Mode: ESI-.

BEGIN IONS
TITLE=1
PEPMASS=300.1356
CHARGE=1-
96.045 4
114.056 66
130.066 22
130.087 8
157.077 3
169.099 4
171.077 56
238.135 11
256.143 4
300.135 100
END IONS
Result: The ion is C16H18N3O3-. Retention time: 6.1 min. CE 30.
Fragment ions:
  m/z 96.045 C5H6NO-
  m/z 114.056 C5H8NO2-
  m/z 130.066 C9H8N-
  m/z 130.087 C6H12NO2-
  m/z 157.077 C10H9N2-
  m/z 169.099 C8H13N2O2-
  m/z 171.077 C7H11N2O3-
  m/z 238.135 C15H16N3-
  m/z 300.135 C16H18N3O3- precursor

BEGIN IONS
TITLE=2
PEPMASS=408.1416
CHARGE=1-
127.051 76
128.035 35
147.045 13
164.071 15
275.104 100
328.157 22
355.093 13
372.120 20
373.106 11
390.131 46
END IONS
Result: Ion C18H22N3O8-, likely [M-H]- of C18H23N3O8; structure open. Retention time: 5.2 min. CE 30.
Fragment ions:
  m/z 127.051 C5H7N2O2-
  m/z 128.035 C5H6NO3-
  m/z 147.045 C9H7O2-
  m/z 164.071 C9H10NO2-
  m/z 275.104 C14H15N2O4-
  m/z 355.093 C18H15N2O6-
  m/z 372.120 C18H18N3O6-
  m/z 390.131 C18H20N3O7-
Possible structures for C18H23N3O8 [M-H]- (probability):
  Asp-Glu-Phe, NC(CC(=O)O)C(=O)NC(CCC(=O)O)C(=O)NC(Cc1ccccc1)C(=O)O: 0.49
  other: 0.51

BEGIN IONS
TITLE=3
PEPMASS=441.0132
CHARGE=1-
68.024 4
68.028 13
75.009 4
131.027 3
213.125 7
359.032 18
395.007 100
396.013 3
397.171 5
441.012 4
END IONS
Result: The ion is C13H20Cl3O10-. Retention time: 6.3 min. CE 30.
Fragment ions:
  m/z 75.009 C2H3O3-
  m/z 395.007 C12H18Cl3O8-
  m/z 441.012 C13H20Cl3O10- precursor

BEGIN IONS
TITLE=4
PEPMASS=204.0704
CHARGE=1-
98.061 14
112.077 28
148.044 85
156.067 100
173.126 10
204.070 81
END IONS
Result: The ion is C8H14NO3S-. Class: Carboxylic acids and derivatives. Retention time: 5.8 min. CE 30.
Fragment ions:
  m/z 98.061 C5H8NO-
  m/z 112.077 C6H10NO-
  m/z 148.044 C5H10NO2S-
  m/z 156.067 C7H10NO3-
  m/z 204.070 C8H14NO3S- precursor

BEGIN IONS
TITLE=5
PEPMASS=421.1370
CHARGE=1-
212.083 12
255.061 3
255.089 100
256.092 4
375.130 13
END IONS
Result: The ion is C18H21N4O8-. Retention time: 5.9 min. CE 30.
Fragment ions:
  m/z 212.083 C12H10N3O-
  m/z 255.089 C13H11N4O2-
  m/z 375.130 C17H19N4O6-

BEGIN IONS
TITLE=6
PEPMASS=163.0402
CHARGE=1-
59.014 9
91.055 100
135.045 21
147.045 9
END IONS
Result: Ion C9H7O3-, likely [M-H]- of C9H8O3; structure open. Retention time: 6.1 min. CE 30.
Fragment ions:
  m/z 59.014 C2H3O2-
  m/z 91.055 C7H7-
  m/z 135.045 C8H7O2-
Possible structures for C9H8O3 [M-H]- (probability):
  Phenylpyruvic acid, O=C(O)C(=O)Cc1ccccc1: 0.25
  hydroxy cinnamate, O=C(C=Cc1ccccc1)OO: 0.04
  other: 0.71

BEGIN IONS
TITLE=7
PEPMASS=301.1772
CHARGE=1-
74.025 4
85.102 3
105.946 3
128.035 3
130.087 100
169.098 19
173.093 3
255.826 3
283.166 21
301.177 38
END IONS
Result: Ion C14H25N2O5-, likely [M-H]- of C14H26N2O5; structure open. Retention time: 6.0 min. CE 30.
Fragment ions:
  m/z 74.025 C2H4NO2-
  m/z 130.087 C6H12NO2-
  m/z 169.098 C8H13N2O2-
  m/z 283.166 C14H23N2O4-
  m/z 301.177 C14H25N2O5- precursor

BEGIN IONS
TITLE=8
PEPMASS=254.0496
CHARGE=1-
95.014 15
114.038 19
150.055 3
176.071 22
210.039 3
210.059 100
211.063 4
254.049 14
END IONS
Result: Ion C11H12NO4S-, likely [M-H]- of C11H13NO4S; structure open. Retention time: 5.3 min. CE 30.
Fragment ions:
  m/z 95.014 C5H3O2-
  m/z 114.038 C5H8NS-
  m/z 176.071 C10H10NO2-
  m/z 210.059 C10H12NO2S-
  m/z 254.049 C11H12NO4S- precursor
Possible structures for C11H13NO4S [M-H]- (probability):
  4-(furan-2-carbonylamino)thiane-4-carboxylic acid, O=C(NC1(C(=O)O)CCSCC1)c1ccco1: 0.10
  CC1(C)SC(c2ccc(C=O)o2)NC1C(=O)O (in silico): 0.04
  other: 0.86

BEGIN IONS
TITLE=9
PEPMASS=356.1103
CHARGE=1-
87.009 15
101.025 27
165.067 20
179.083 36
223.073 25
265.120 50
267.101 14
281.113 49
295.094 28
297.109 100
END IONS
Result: Formula C14H19N3O8 ([M-H]-), rings plus double bonds: 7. No structure assigned. Retention time: 6.2 min. CE 30.
Fragment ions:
  m/z 87.009 C3H3O3-
  m/z 101.025 C4H5O3-
  m/z 165.067 C8H9N2O2-
  m/z 179.083 C9H11N2O2-
  m/z 265.120 C13H17N2O4-
  m/z 281.113 C13H17N2O5-
  m/z 295.094 C13H15N2O6-
  m/z 297.109 C13H17N2O6-

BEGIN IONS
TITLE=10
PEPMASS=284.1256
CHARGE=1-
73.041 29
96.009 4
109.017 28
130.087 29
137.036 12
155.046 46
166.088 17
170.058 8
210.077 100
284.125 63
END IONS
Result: Best ion formula, uncertain: C12H18N3O5-. Retention time: 5.1 min. CE 30.
Fragment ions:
  m/z 73.041 C2H5N2O-
  m/z 96.009 C4H2NO2-
  m/z 109.017 C5H3NO2-•
  m/z 130.087 C6H12NO2-
  m/z 137.036 C6H5N2O2-
  m/z 155.046 C6H7N2O3-
  m/z 166.088 C9H12NO2-
  m/z 170.058 C6H8N3O3-
  m/z 210.077 C10H12NO4-
  m/z 284.125 C12H18N3O5- precursor

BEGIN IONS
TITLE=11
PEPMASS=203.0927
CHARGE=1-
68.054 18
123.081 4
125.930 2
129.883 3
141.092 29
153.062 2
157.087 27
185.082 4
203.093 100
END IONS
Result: The ion is C9H15O5-. Retention time: 6.2 min. CE 30.
Fragment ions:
  m/z 123.081 C8H11O-
  m/z 141.092 C8H13O2-
  m/z 157.087 C8H13O3-
  m/z 185.082 C9H13O4-
  m/z 203.093 C9H15O5- precursor

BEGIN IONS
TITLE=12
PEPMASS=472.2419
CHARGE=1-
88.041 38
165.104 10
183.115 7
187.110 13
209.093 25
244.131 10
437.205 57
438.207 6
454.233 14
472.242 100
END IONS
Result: Ion C20H34N5O8-, likely [M-H]- of C20H35N5O8; structure open. Retention time: 5.5 min. CE 30.
Fragment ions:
  m/z 88.041 C3H6NO2-
  m/z 165.104 C9H13N2O-
  m/z 183.115 C9H15N2O2-
  m/z 187.110 C8H15N2O3-
  m/z 209.093 C10H13N2O3-
  m/z 244.131 C10H18N3O4-
  m/z 437.205 C20H29N4O7-
  m/z 472.242 C20H34N5O8- precursor

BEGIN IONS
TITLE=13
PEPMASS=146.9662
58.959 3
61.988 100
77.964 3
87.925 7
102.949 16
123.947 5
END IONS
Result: No confident match or formula. Retention time: 6.3 min. CE 30.

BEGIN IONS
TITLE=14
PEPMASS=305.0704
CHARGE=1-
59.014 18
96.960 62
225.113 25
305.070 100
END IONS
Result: Ion C12H17O7S-, likely [M-H]- of C12H18O7S; structure open. Retention time: 5.2 min. CE 30.
Fragment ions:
  m/z 59.014 C2H3O2-
  m/z 96.960 HO4S-
  m/z 225.113 C12H17O4-
  m/z 305.070 C12H17O7S- precursor
Possible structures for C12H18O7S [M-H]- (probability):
  Sulfo jasmonate, O=C(O)CC1CCC(=O)C1CC=CCCOS(=O)(=O)O: 0.30
  CC(C=CCC1C(=O)CCC1CC(=O)O)OS(=O)(=O)O: 0.07
  other: 0.63

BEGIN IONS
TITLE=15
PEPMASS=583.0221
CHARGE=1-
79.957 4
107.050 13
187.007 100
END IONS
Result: No confident match or formula. Retention time: 6.2 min. CE 30.

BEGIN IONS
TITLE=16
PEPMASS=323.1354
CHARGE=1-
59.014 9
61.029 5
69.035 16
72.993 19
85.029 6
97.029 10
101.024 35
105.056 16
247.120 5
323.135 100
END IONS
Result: Ion C13H23O9-, likely [M-H]- of C13H24O9; structure open. Retention time: 6.4 min. CE 30.
Fragment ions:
  m/z 59.014 C2H3O2-
  m/z 61.029 C2H5O2-
  m/z 69.035 C4H5O-
  m/z 72.993 C2HO3-
  m/z 85.029 C4H5O2-
  m/z 97.029 C5H5O2-
  m/z 101.024 C4H5O3-
  m/z 105.056 C4H9O3-
  m/z 323.135 C13H23O9- precursor
Possible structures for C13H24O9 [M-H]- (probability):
  COC(=O)COCCOCCOCCOCCOCC(=O)O: 0.41
  other: 0.59

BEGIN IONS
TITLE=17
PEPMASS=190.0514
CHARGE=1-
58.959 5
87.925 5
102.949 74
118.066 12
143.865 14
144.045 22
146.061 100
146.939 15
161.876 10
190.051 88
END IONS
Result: The ion is C10H8NO3-. Retention time: 5.4 min. CE 30.
Fragment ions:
  m/z 118.066 C8H8N-
  m/z 144.045 C9H6NO-
  m/z 146.061 C9H8NO-
  m/z 190.051 C10H8NO3- precursor

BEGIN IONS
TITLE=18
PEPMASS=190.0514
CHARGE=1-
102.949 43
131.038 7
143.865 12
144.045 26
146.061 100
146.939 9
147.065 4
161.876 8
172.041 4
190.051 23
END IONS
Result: The ion is C10H8NO3-. Retention time: 6.3 min. CE 30.
Fragment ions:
  m/z 144.045 C9H6NO-
  m/z 146.061 C9H8NO-
  m/z 172.041 C10H6NO2-
  m/z 190.051 C10H8NO3- precursor

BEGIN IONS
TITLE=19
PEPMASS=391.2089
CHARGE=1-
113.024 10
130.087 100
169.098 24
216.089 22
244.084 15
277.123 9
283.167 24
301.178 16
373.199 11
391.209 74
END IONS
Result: Ion C17H31N2O8-, likely [M-H]- of C17H32N2O8; structure open. Retention time: 5.7 min. CE 30.
Fragment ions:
  m/z 113.024 C5H5O3-
  m/z 130.087 C6H12NO2-
  m/z 169.098 C8H13N2O2-
  m/z 283.167 C14H23N2O4-
  m/z 373.199 C17H29N2O7-
  m/z 391.209 C17H31N2O8- precursor
Possible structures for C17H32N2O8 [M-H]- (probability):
  CC(C)CC(NC(=O)C(NC1(CO)OC(CO)C(O)C1O)C(C)C)C(=O)O: 0.07
  CCC(C)C(NC1(CO)OCC(O)C(O)C1O)C(=O)NC(C(=O)O)C(C)C: 0.04
  other: 0.89

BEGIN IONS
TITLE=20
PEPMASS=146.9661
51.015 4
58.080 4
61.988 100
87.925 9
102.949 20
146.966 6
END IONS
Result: No annotation. Retention time: 6.0 min. CE 30.

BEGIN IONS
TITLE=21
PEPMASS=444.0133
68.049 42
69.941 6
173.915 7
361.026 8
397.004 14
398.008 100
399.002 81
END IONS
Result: Not annotated. Retention time: 6.1 min. CE 30.

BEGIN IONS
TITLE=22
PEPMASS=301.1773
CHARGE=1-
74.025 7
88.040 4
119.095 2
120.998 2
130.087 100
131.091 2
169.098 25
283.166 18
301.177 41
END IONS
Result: Ion C14H25N2O5-, likely [M-H]- of C14H26N2O5; structure open. Retention time: 5.6 min. CE 30.
Fragment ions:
  m/z 74.025 C2H4NO2-
  m/z 88.040 C3H6NO2-
  m/z 130.087 C6H12NO2-
  m/z 169.098 C8H13N2O2-
  m/z 283.166 C14H23N2O4-
  m/z 301.177 C14H25N2O5- precursor

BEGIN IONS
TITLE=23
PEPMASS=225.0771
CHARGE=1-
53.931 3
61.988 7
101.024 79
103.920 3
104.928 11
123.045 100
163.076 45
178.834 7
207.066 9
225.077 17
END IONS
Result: The ion is C11H13O5-. Retention time: 5.0 min. CE 30.
Fragment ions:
  m/z 101.024 C4H5O3-
  m/z 123.045 C7H7O2-
  m/z 163.076 C10H11O2-
  m/z 207.066 C11H11O4-
  m/z 225.077 C11H13O5- precursor

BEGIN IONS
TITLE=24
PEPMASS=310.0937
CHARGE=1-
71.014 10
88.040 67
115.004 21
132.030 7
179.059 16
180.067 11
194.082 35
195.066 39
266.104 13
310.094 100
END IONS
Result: Ion C14H16NO7-, likely [M-H]- of C14H17NO7; structure open. Retention time: 5.5 min. CE 30.
Fragment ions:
  m/z 71.014 C3H3O2-
  m/z 88.040 C3H6NO2-
  m/z 115.004 C4H3O4-
  m/z 132.030 C4H6NO4-
  m/z 179.059 C9H9NO3-•
  m/z 180.067 C9H10NO3-
  m/z 194.082 C10H12NO3-
  m/z 195.066 C10H11O4-
  m/z 266.104 C13H16NO5-
  m/z 310.094 C14H16NO7- precursor
Possible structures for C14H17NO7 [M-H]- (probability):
  COc1ccc(CCC(=O)NC(CC(=O)O)C(=O)O)cc1O (in silico): 0.10
  COc1cc(CCC(=O)NC(CC(=O)O)C(=O)O)ccc1O (in silico): 0.05
  other: 0.85

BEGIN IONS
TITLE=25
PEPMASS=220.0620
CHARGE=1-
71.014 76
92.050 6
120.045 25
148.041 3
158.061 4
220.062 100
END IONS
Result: The ion is C11H10NO4-. Retention time: 5.4 min. CE 30.
Fragment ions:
  m/z 71.014 C3H3O2-
  m/z 92.050 C6H6N-
  m/z 120.045 C7H6NO-
  m/z 158.061 C10H8NO-
  m/z 220.062 C11H10NO4- precursor

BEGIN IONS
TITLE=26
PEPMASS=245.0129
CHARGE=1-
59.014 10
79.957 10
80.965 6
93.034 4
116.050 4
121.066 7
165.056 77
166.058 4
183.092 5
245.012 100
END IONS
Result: Ion C9H9O6S-, likely [M-H]- of C9H10O6S; structure open. Retention time: 5.2 min. CE 30.
Fragment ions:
  m/z 59.014 C2H3O2-
  m/z 80.965 HO3S-
  m/z 93.034 C6H5O-
  m/z 121.066 C8H9O-
  m/z 165.056 C9H9O3-
  m/z 245.012 C9H9O6S- precursor
Possible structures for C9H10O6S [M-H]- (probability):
  2-[4-(sulfooxy)phenyl]propanoic acid, CC(C(=O)O)c1ccc(OS(=O)(=O)O)cc1: 0.13
  3-[4-(sulfooxy)phenyl]propanoic acid, O=C(O)CCc1ccc(OS(=O)(=O)O)cc1: 0.12
  3-(3-Hydroxyphenyl)propionic acid sulfate, O=C(O)CCc1cccc(OS(=O)(=O)O)c1: 0.11
  other: 0.64

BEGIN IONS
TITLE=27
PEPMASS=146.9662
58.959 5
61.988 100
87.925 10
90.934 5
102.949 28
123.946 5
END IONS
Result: Not annotated. Retention time: 5.2 min. CE 30.

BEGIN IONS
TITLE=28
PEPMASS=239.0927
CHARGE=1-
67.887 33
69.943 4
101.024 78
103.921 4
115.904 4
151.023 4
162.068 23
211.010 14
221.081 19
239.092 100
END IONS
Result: Ion C12H15O5-, likely [M-H]- of C12H16O5; structure open. Retention time: 6.2 min. CE 30.
Fragment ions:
  m/z 101.024 C4H5O3-
  m/z 162.068 C10H10O2-•
  m/z 221.081 C12H13O4-
  m/z 239.092 C12H15O5- precursor
Possible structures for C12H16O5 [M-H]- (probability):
  4-hydroxy-5-(4-hydroxy-3-methoxyphenyl)pentanoic acid, COc1cc(CC(O)CCC(=O)O)ccc1O: 0.28
  other: 0.72

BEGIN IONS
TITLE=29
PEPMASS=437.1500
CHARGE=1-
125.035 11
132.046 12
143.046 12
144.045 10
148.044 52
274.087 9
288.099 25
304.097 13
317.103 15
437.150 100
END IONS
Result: The ion is C19H25N4O6S-. Class: Polypeptides. Retention time: 6.1 min. CE 30.
Fragment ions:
  m/z 125.035 C5H5N2O2-
  m/z 132.046 C8H6NO-
  m/z 143.046 C5H7N2O3-
  m/z 144.045 C9H6NO-
  m/z 148.044 C5H10NO2S-
  m/z 288.099 C14H14N3O4-
  m/z 304.097 C11H18N3O5S-
  m/z 437.150 C19H25N4O6S- precursor

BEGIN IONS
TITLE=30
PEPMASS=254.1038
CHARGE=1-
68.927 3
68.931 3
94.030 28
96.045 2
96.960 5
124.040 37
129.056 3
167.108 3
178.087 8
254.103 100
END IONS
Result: Ion C12H16NO5-, likely [M-H]- of C12H17NO5; structure open. Retention time: 6.0 min. CE 30.
Fragment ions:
  m/z 94.030 C5H4NO-
  m/z 96.045 C5H6NO-
  m/z 124.040 C6H6NO2-
  m/z 129.056 C6H9O3-
  m/z 167.108 C10H15O2-
  m/z 178.087 C10H12NO2-
  m/z 254.103 C12H16NO5- precursor
Possible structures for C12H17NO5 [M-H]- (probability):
  O=Cc1ccc(CO)n1CCCCC(O)C(=O)O (in silico): 0.12
  other: 0.88

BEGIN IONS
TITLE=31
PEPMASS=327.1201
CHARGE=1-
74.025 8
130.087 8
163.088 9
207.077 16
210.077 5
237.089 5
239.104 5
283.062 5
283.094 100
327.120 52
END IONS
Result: Ion C14H19N2O7-, likely [M-H]- of C14H20N2O7; structure open. Retention time: 5.3 min. CE 30.
Fragment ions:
  m/z 74.025 C2H4NO2-
  m/z 130.087 C6H12NO2-
  m/z 163.088 C9H11N2O-
  m/z 207.077 C10H11N2O3-
  m/z 210.077 C10H12NO4-
  m/z 237.089 C11H13N2O4-
  m/z 239.104 C11H15N2O4-
  m/z 283.094 C12H15N2O6-
  m/z 327.120 C14H19N2O7- precursor
Possible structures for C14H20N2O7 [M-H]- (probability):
  COC1=C(NC(C(=O)O)C(C)O)CC(CO)=CC1=NCC(=O)O: 0.23
  other: 0.77

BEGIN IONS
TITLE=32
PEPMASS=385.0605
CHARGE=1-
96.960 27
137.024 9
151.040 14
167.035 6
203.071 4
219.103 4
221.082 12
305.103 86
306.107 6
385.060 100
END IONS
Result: Ion C16H17O9S-, likely [M-H]- of C16H18O9S; structure open. Retention time: 5.8 min. CE 30.
Fragment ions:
  m/z 96.960 HO4S-
  m/z 137.024 C7H5O3-
  m/z 151.040 C8H7O3-
  m/z 167.035 C8H7O4-
  m/z 203.071 C12H11O3-
  m/z 219.103 C13H15O3-
  m/z 221.082 C12H13O4-
  m/z 305.103 C16H17O6-
  m/z 385.060 C16H17O9S- precursor

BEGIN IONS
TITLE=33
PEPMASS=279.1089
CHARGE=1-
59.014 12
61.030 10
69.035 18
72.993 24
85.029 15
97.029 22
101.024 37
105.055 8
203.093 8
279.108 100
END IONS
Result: The ion is C11H19O8-. Retention time: 5.8 min. CE 30.
Fragment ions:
  m/z 59.014 C2H3O2-
  m/z 61.030 C2H5O2-
  m/z 69.035 C4H5O-
  m/z 72.993 C2HO3-
  m/z 85.029 C4H5O2-
  m/z 97.029 C5H5O2-
  m/z 101.024 C4H5O3-
  m/z 105.055 C4H9O3-
  m/z 203.093 C9H15O5-
  m/z 279.108 C11H19O8- precursor

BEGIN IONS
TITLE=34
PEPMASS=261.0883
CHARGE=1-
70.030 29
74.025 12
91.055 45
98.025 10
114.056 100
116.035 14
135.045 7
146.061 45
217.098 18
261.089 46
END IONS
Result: Ion C13H13N2O4-, likely [M-H]- of C13H14N2O4; structure open. Class: Carboxylic acids and derivatives. Retention time: 5.5 min. CE 30.
Fragment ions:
  m/z 70.030 C3H4NO-
  m/z 74.025 C2H4NO2-
  m/z 91.055 C7H7-
  m/z 98.025 C4H4NO2-
  m/z 114.056 C5H8NO2-
  m/z 116.035 C4H6NO3-
  m/z 135.045 C8H7O2-
  m/z 146.061 C9H8NO-
  m/z 217.098 C12H13N2O2-
  m/z 261.089 C13H13N2O4- precursor

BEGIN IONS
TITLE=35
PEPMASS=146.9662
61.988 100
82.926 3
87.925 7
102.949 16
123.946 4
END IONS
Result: Unassigned. Retention time: 5.5 min. CE 30.

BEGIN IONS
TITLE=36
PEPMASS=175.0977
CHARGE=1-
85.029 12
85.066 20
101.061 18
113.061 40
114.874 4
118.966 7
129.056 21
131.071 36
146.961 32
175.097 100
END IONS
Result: The ion is C8H15O4-. Retention time: 6.0 min. CE 30.
Fragment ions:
  m/z 85.029 C4H5O2-
  m/z 85.066 C5H9O-
  m/z 101.061 C5H9O2-
  m/z 113.061 C6H9O2-
  m/z 129.056 C6H9O3-
  m/z 131.071 C6H11O3-
  m/z 175.097 C8H15O4- precursor

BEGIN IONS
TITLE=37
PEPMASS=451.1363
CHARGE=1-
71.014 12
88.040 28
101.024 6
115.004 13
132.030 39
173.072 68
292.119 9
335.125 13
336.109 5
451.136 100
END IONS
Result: Ion C20H23N2O10-, likely [M-H]- of C20H24N2O10; structure open. Retention time: 5.1 min. CE 30.
Fragment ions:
  m/z 71.014 C3H3O2-
  m/z 88.040 C3H6NO2-
  m/z 101.024 C4H5O3-
  m/z 115.004 C4H3O4-
  m/z 132.030 C4H6NO4-
  m/z 173.072 C10H9N2O-
  m/z 292.119 C15H18NO5-
  m/z 335.125 C16H19N2O6-
  m/z 336.109 C16H18NO7-
  m/z 451.136 C20H23N2O10- precursor
Possible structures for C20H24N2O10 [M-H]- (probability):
  O=C(O)CC(NC(=O)Cc1cn(C2OC(CO)C(O)C(O)C2O)c2ccccc12)C(=O)O (in silico): 0.22
  other: 0.78

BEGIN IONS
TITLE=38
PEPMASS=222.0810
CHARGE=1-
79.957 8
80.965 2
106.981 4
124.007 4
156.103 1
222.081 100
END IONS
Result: Ion C8H16NO4S-, likely [M-H]- of C8H17NO4S; structure open. Class: Fatty Acyls. Retention time: 5.4 min. CE 30.
Fragment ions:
  m/z 80.965 HO3S-
  m/z 106.981 C2H3O3S-
  m/z 124.007 C2H6NO3S-
  m/z 156.103 C8H14NO2-
  m/z 222.081 C8H16NO4S- precursor
Possible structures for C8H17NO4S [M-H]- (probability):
  hexanoyltaurine, CCCCCC(=O)NCCS(=O)(=O)O: 0.13
  other: 0.87

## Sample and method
Mass spectrometer: Thermo Scientific Q Exactive Plus
